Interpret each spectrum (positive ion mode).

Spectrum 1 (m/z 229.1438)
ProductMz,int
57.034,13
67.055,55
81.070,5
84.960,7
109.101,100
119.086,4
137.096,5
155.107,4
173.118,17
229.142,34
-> Likely formula C12H20O4 ([M+H]+, ion C12H21O4+). Estimated probability 0.98. Eluted at 197 s.

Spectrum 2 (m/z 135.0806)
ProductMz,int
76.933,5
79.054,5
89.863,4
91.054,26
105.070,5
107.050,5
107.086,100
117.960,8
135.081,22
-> Ion formula C9H11O+; adduct and structure open. Estimated probability 1.00. Eluted at 215 s.

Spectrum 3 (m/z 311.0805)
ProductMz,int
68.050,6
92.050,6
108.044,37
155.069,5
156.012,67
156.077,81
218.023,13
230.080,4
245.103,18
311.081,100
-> Fragment formulas: 245.103 C12H13N4O2+, 218.023 C6H8N3O4S+, 156.077 C6H10N3O2+, 156.012 C6H6NO2S+, 108.044 C6H6NO+, 92.050 C6H6N+. Level 2: Sulfadimethoxine | C12H14N4O4S | [M+H]+ | c1(N)ccc(S(=O)(=O)Nc2cc(OC)nc(OC)n2)cc1 Ambiguous: Sulfadoxine (COc1ncnc(NS(=O)(=O)c2ccc(N)cc2)c1OC) fits too. Eluted at 219 s.

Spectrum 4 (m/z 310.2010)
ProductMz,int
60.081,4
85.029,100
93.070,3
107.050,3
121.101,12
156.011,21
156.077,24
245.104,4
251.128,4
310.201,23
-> Fragments are those of a acylcarnitine. Mass fits CAR 10:3, C17H27NO4, as [M+H]+. Eluted at 232 s.

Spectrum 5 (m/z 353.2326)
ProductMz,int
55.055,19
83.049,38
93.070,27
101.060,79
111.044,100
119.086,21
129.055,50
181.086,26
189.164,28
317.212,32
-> Assigned ions: 317.212 C20H29O3+, 189.164 C14H21+, 129.055 C6H9O3+, 111.044 C6H7O2+, 101.060 C5H9O2+, 83.049 C5H7O+. Ion formula C20H33O5+; adduct and structure open. Estimated probability 1.00. Eluted at 234 s.

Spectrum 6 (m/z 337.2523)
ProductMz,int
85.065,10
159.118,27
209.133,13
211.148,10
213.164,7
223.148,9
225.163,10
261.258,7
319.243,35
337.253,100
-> Fragment formulas: 319.243 C24H31+, 223.148 C17H19+, 211.148 C16H19+, 209.133 C16H17+, 159.118 C12H15+, 85.065 C5H9O+. Ion formula C24H33O+; adduct and structure open. Class: Steroids and steroid derivatives. Estimated probability 0.94. Eluted at 234 s.

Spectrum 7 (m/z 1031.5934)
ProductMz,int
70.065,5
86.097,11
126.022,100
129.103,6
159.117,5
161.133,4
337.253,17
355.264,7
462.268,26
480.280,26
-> Ion formula C52H91N2O14S2+; adduct and structure open. Estimated probability 0.99. Eluted at 236 s.
Possible structures for C26H45NO7S [2M+H]+ (probability): taurohyocholic acid, CC(CCC(=O)NCCS(=O)(=O)O)C1CCC2C3C(O)C(O)C4CC(O)CCC4(C)C3CCC12C 30% | other 70%

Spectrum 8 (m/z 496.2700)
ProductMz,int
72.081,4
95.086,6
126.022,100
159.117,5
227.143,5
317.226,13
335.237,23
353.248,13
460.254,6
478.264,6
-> Likely formula C26H41NO6S ([M+H]+, ion C26H42NO6S+). Estimated probability 0.84. Eluted at 243 s.

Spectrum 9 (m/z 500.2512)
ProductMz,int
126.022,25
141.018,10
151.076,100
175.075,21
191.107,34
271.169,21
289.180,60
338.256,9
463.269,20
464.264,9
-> Likely formula C24H34O10 ([M+NH4]+, ion C24H38NO10+). Estimated probability 0.94. Eluted at 257 s.

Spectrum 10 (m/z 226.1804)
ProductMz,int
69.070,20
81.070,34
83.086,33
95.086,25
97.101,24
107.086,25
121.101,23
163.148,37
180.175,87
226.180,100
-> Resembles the [M+H-H2O]+ spectrum of FA 13:1;O2 (m/z 227.1642); the precursor differs by +HN -O. That gives C13H24NO2+. Most simply O replaced by NH (such as acid to amide), position undetermined. Treat the relationship as a lead only. Eluted at 259 s.

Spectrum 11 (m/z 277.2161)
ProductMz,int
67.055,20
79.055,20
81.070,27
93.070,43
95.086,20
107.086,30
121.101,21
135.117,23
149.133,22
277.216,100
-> Peaks explained: 149.133 C11H17+, 135.117 C10H15+, 121.101 C9H13+, 107.086 C8H11+, 93.070 C7H9+, 81.070 C6H9+. Ion formula C18H29O2+; adduct and structure open. Estimated probability 1.00. Eluted at 263 s.

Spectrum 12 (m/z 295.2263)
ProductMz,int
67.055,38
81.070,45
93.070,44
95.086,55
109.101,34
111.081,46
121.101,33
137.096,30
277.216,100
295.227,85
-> Ion formula C18H31O3+; adduct and structure open. Estimated probability 1.00. Eluted at 263 s.

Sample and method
Organism or sample type: Mus musculus
MS platform: Q Exactive
Preparation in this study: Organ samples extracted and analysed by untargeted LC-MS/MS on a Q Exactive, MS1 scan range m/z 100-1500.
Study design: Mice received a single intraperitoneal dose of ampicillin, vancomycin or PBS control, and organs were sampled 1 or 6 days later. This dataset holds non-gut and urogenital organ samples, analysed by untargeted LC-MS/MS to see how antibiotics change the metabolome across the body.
Sex: female
Material: lung
Dataset: ABX 3D Mouse Plates 22-28
Keywords: 3DMouse
